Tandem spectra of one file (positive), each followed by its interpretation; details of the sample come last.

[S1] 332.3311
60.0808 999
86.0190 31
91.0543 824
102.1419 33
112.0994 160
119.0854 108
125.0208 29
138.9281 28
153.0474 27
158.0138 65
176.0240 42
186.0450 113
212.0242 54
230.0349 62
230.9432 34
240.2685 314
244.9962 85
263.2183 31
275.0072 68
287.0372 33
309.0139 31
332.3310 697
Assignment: C23H42N+; most likely C23H42N as [M]+. No structure assigned. Confidence 0.99. It comes off at 12.2 min. Energy setting: 35.
Fragment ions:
60.0808 = C3H10N+
91.0543 = C7H7+
119.0854 = C9H11+
240.2685 = C16H34N+ loss of C7H8
332.3310 = precursor
Possible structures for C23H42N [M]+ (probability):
Benzyl-dimethyl-tetradecylammonium, CCCCCCCCCCCCCC[N+](C)(C)Cc1ccccc1 (0.16)
CCCCCCCCCCCCC(Cc1ccccc1)[N+](C)(C)C (in silico) (0.07)
C[N+](C)(C)CCCCCCCCCCCCCCc1ccccc1 (in silico) (0.04)
none of these (0.73)

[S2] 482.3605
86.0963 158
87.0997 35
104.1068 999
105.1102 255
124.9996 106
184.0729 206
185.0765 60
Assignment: Lipid LPC O-16:0 (C24H52NO6P, [M+H]+), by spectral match. Compound class: ether lysophosphatidylcholine. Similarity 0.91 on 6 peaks. It comes off at 12.3 min. Energy setting: 35.
Fragment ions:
86.0963 = C5H12N+
104.1068 = C5H14NO+
124.9996 = C2H6O4P+
184.0729 = C5H15NO4P+

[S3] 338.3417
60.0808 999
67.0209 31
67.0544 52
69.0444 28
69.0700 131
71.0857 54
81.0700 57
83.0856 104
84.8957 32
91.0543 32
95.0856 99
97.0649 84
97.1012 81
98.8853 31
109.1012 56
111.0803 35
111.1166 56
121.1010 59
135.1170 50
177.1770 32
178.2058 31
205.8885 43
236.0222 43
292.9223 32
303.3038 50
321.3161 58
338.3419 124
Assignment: Ion formula C22H44NO+; adduct and structure open. Confidence 1.00. It comes off at 13.1 min. Energy setting: 35.
Fragment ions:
60.0808 = C3H10N+
67.0544 = C5H7+
69.0700 = C5H9+
71.0857 = C5H11+
81.0700 = C6H9+
83.0856 = C6H11+
95.0856 = C7H11+
97.0649 = C6H9O+
97.1012 = C7H13+
109.1012 = C8H13+
111.1166 = C8H15+
121.1010 = C9H13+
135.1170 = C10H15+
303.3038 = C22H39+ loss of H2O + NH3
321.3161 = C22H41O+ loss of NH3
338.3419 = precursor

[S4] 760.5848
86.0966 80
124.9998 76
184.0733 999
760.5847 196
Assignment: C42H83NO8P+; most likely C42H82NO8P as [M+H]+. No structure assigned. Likely class: Glycerophospholipids. Confidence 0.94. It comes off at 12.7 min. Energy setting: 35.
Fragment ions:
86.0966 = C5H12N+
124.9998 = C2H6O4P+
184.0733 = C5H15NO4P+
760.5847 = precursor

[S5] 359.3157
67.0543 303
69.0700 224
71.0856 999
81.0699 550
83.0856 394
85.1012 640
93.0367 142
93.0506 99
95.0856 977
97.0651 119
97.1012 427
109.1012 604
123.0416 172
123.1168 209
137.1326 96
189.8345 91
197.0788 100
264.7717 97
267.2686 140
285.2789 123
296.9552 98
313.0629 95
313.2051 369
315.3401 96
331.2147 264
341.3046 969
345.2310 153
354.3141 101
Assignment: [M+H]+ of C21H42O4. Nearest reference: MG 18:0; the fit is partial. The spectrum gives chain length, not branching or attachment site. Belongs to monoacylglycerol. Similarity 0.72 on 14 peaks. It comes off at 12.4 min. Energy setting: 35.
Fragment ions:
67.0543 = C5H7+
69.0700 = C5H9+
71.0856 = C5H11+
81.0699 = C6H9+
83.0856 = C6H11+
85.1012 = C6H13+
95.0856 = C7H11+
97.1012 = C7H13+
109.1012 = C8H13+
123.1168 = C9H15+
137.1326 = C10H17+
267.2686 = C18H35O+ loss of C3H8O3
285.2789 = C18H37O2+ loss of C3H6O2
341.3046 = C21H41O3+ loss of H2O

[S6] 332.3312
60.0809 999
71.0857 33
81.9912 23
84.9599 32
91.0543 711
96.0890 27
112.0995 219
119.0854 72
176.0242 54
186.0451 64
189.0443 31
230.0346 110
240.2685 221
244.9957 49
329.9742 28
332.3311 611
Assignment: C23H42N+; most likely C23H42N as [M]+. No structure assigned. Confidence 0.99. It comes off at 12.8 min. Energy setting: 35.
Fragment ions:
60.0809 = C3H10N+
91.0543 = C7H7+
119.0854 = C9H11+
240.2685 = C16H34N+ loss of C7H8
332.3311 = precursor
Possible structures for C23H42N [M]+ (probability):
Benzyl-dimethyl-tetradecylammonium, CCCCCCCCCCCCCC[N+](C)(C)Cc1ccccc1 (0.16)
CCCCCCCCCCCCC(Cc1ccccc1)[N+](C)(C)C (in silico) (0.07)
C[N+](C)(C)CCCCCCCCCCCCCCc1ccccc1 (in silico) (0.04)
none of these (0.73)

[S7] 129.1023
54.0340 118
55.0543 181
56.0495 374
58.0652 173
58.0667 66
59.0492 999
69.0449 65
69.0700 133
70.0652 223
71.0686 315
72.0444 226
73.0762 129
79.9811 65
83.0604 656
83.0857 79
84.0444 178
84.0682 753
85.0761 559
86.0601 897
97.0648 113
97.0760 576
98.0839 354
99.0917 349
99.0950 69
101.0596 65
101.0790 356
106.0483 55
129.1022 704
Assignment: Ion formula C6H13N2O+; adduct and structure open. Confidence 0.99. It comes off at 12.0 min. Energy setting: 35.
Fragment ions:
54.0340 = C3H4N+ loss of C3H9NO
55.0543 = C4H7+ loss of C2H6N2O
56.0495 = C3H6N+ loss of C3H7NO
58.0652 = C3H8N+ loss of C3H5NO
59.0492 = C3H7O+ loss of C3H6N2
69.0449 = C3H5N2+ loss of C3H8O
69.0700 = C5H9+ loss of CH4N2O
70.0652 = C4H8N+ loss of C2H5NO
72.0444 = C3H6NO+ loss of C3H7N
73.0762 = C3H9N2+ loss of C3H4O
83.0604 = C4H7N2+ loss of C2H6O
84.0444 = C4H6NO+ loss of C2H7N
85.0761 = C4H9N2+ loss of C2H4O
86.0601 = C4H8NO+ loss of C2H5N
97.0760 = C5H9N2+ loss of CH4O
99.0917 = C5H11N2+ loss of CH2O
129.1022 = precursor
Possible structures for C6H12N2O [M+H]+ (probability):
1-(methoxymethyl)-3-methyl-2H-imidazole, COCN1C=CN(C)C1 (0.13)
3-oxa-1,5-diazabicyclo[3.2.2]nonane, C1CN2CCN1COC2 (0.06)
none of these (0.81)

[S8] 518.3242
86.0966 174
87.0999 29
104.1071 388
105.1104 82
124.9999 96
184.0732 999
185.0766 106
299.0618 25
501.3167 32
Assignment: Level 3: LPC 18:3 | C26H48NO7P | [M+H]+. It comes off at 11.2 min. Energy setting: 35.
Fragment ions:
86.0966 = C5H12N+
104.1071 = C5H14NO+
124.9999 = C2H6O4P+
184.0732 = C5H15NO4P+

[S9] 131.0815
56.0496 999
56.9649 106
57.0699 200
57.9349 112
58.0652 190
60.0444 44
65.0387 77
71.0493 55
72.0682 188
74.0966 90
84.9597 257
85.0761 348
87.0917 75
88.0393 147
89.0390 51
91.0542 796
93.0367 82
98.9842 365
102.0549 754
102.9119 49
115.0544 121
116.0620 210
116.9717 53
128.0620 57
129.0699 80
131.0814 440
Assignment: C5H11N2O2+; most likely C5H10N2O2 as [M+H]+. No structure assigned. Likely class: Carboxylic acids and derivatives. Confidence 0.96. It comes off at 11.2 min. Energy setting: 35.
Fragment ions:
56.0496 = C3H6N+ loss of C2H5NO2
57.0699 = C4H9+ loss of CH2N2O2
58.0652 = C3H8N+ loss of C2H3NO2
60.0444 = C2H6NO+ loss of C3H5NO
71.0493 = C4H7O+ loss of CH4N2O
85.0761 = C4H9N2+ loss of CH2O2
87.0917 = C4H11N2+ loss of CO2
88.0393 = C3H6NO2+ loss of C2H5N
102.0549 = C4H8NO2+ loss of CH3N
131.0814 = precursor
Possible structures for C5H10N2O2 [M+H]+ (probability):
2-imidazolidin-1-ylacetic acid, O=C(O)CN1CCNC1 (0.33)
piperazine-2-carboxylic acid, O=C(O)C1CNCCN1 (0.07)
none of these (0.60)

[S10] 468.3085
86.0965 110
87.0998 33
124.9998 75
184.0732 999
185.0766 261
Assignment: Ion formula C22H47NO7P+; adduct and structure open. Likely class: Glycerophospholipids. Confidence 1.00. It comes off at 11.1 min. Energy setting: 35.
Fragment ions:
86.0965 = C5H12N+
124.9998 = C2H6O4P+
184.0732 = C5H15NO4P+

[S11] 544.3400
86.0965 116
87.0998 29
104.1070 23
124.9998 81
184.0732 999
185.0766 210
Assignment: Fragments are those of a lysophosphatidylcholine. Mass fits LPC 20:4, C28H50NO7P, as [M+H]+. Double-bond position and branching are not determined. It comes off at 11.2 min. Energy setting: 35.
Fragment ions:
86.0965 = C5H12N+
124.9998 = C2H6O4P+
184.0732 = C5H15NO4P+

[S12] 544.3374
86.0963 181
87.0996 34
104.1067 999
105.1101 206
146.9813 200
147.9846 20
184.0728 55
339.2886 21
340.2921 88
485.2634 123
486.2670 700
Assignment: C26H52NNaO7P+; most likely C26H52NO7P as [M+Na]+. No structure assigned. Likely class: Glycerophospholipids. Confidence 0.99. It comes off at 11.8 min. Energy setting: 35.
Fragment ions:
86.0963 = C5H12N+
104.1067 = C5H14NO+
146.9813 = C2H5NaO4P+
485.2634 = C23H43NaO7P+ loss of C3H9N

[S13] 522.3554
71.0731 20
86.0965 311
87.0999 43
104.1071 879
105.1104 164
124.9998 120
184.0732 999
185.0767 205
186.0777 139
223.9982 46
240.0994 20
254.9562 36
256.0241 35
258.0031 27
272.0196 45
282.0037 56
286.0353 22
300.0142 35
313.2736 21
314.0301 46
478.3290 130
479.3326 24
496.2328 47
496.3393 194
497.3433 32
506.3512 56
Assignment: LPC 18:1, C26H52NO7P, [M+H]+; lysophosphatidylcholine by its class-specific fragments. The chain is known only by its carbons and double bonds. It comes off at 11.8 min. Energy setting: 35.
Fragment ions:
86.0965 = C5H12N+
104.1071 = C5H14NO+
124.9998 = C2H6O4P+
184.0732 = C5H15NO4P+
478.3290 = C24H49NO6P+ loss of C2H4O
496.3393 = C24H51NO7P+ loss of C2H2

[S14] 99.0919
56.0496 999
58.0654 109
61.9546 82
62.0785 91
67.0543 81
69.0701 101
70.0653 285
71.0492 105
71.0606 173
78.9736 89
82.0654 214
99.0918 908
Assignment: Ion formula C5H11N2+; adduct and structure open. Confidence 1.00. It comes off at 12.1 min. Energy setting: 35.
Fragment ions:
56.0496 = C3H6N+ loss of C2H5N
58.0654 = C3H8N+ loss of C2H3N
70.0653 = C4H8N+ loss of CH3N
71.0606 = C3H7N2+ loss of C2H4
82.0654 = C5H8N+ loss of NH3
99.0918 = precursor

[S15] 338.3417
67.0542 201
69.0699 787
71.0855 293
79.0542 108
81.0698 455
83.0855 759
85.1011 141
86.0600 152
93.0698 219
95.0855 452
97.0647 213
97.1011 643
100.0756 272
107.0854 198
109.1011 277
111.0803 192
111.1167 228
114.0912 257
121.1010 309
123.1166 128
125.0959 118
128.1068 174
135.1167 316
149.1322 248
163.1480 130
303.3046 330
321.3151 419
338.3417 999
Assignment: C22H43NO, seen as [M+H]+: FA 22:1 amide. Belongs to fatty acid amide. It comes off at 12.2 min. Energy setting: 35.
Fragment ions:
67.0542 = C5H7+
69.0699 = C5H9+
71.0855 = C5H11+
81.0698 = C6H9+
83.0855 = C6H11+
85.1011 = C6H13+
86.0600 = C4H8NO+
93.0698 = C7H9+
95.0855 = C7H11+
97.0647 = C6H9O+
97.1011 = C7H13+
100.0756 = C5H10NO+
107.0854 = C8H11+
109.1011 = C8H13+
111.0803 = C7H11O+
111.1167 = C8H15+
114.0912 = C6H12NO+
121.1010 = C9H13+
123.1166 = C9H15+
125.0959 = C8H13O+
128.1068 = C7H14NO+
135.1167 = C10H15+
149.1322 = C11H17+
163.1480 = C12H19+
303.3046 = C22H39+ loss of H2O + NH3
321.3151 = C22H41O+ loss of NH3
338.3417 = precursor

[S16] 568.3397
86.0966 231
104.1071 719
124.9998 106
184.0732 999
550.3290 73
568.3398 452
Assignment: LPC 22:6, C30H50NO7P, [M+H]+; lysophosphatidylcholine by its class-specific fragments. Double-bond position and branching are not determined. It comes off at 11.3 min. Energy setting: 35.
Fragment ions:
86.0966 = C5H12N+
104.1071 = C5H14NO+
124.9998 = C2H6O4P+
184.0732 = C5H15NO4P+
550.3290 = C30H49NO6P+ loss of H2O
568.3398 = precursor

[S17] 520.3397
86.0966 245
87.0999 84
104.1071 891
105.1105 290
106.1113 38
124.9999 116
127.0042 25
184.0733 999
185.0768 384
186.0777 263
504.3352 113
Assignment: lysophosphatidylcholine; LPC 18:2; C26H50NO7P; [M+H]+. It comes off at 11.5 min. Energy setting: 35.
Fragment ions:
86.0966 = C5H12N+
104.1071 = C5H14NO+
124.9999 = C2H6O4P+
184.0733 = C5H15NO4P+

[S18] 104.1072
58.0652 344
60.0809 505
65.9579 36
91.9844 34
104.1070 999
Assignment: Ion formula C5H14NO+; adduct and structure open. Likely class: Organonitrogen compounds. May be an in-source fragment. Confidence 1.00. It comes off at 11.9 min. Energy setting: 35.
Fragment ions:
58.0652 = C3H8N+ loss of C2H6O
60.0809 = C3H10N+ loss of C2H4O
104.1070 = precursor

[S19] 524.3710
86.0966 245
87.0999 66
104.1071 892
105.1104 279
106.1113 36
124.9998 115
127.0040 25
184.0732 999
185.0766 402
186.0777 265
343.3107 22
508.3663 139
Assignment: lysophosphatidylcholine; LPC 18:0; C26H54NO7P; [M+H]+. It comes off at 12.5 min. Energy setting: 35.
Fragment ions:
86.0966 = C5H12N+
104.1071 = C5H14NO+
124.9998 = C2H6O4P+
184.0732 = C5H15NO4P+

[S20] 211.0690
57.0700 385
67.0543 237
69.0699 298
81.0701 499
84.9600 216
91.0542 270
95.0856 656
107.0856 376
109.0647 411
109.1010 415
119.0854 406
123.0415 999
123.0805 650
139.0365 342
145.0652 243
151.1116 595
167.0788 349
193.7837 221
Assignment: Ion formula C7H12N2NaO4+; adduct and structure open. Another ion of the same compound would help confirm this. Confidence 0.95. It comes off at 12.4 min. Energy setting: 35.
Fragment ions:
57.0700 = C4H9+
67.0543 = C5H7+
69.0699 = C5H9+
81.0701 = C6H9+
91.0542 = C7H7+
95.0856 = C7H11+
109.0647 = C7H9O+
123.0415 = C5H8NaO2+ loss of C2H4N2O2
139.0365 = C5H8NaO3+ loss of C2H4N2O
167.0788 = C6H12N2NaO2+ loss of CO2

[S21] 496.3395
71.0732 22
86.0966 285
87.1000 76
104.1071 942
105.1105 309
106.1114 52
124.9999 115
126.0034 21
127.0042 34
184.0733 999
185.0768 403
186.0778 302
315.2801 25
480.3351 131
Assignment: Lipid: LPC 16:0 (C24H50NO7P, [M+H]+). It comes off at 11.8 min. Energy setting: 35.
Fragment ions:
86.0966 = C5H12N+
104.1071 = C5H14NO+
124.9999 = C2H6O4P+
184.0733 = C5H15NO4P+

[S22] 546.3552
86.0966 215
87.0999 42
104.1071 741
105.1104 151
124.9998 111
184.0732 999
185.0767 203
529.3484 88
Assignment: Level 3: LPC 20:3 | C28H52NO7P | [M+H]+. It comes off at 11.6 min. Energy setting: 35.
Fragment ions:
86.0966 = C5H12N+
104.1071 = C5H14NO+
124.9998 = C2H6O4P+
184.0732 = C5H15NO4P+

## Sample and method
MS platform: Thermo Orbitrap ID-X tribrid
Study design: Plasma metabolomics of adult COVID-19 patients to find metabolite changes linked to disease severity (non-severe outpatients versus severe hospitalized patients).
Run type: pooled QC
Run details: material: Blood (plasma); chromatography: Reversed phase; Thermo Accucore C18 (100 2.1mm, 2.6um)
Project: Metabolomics of COVID patients
Repository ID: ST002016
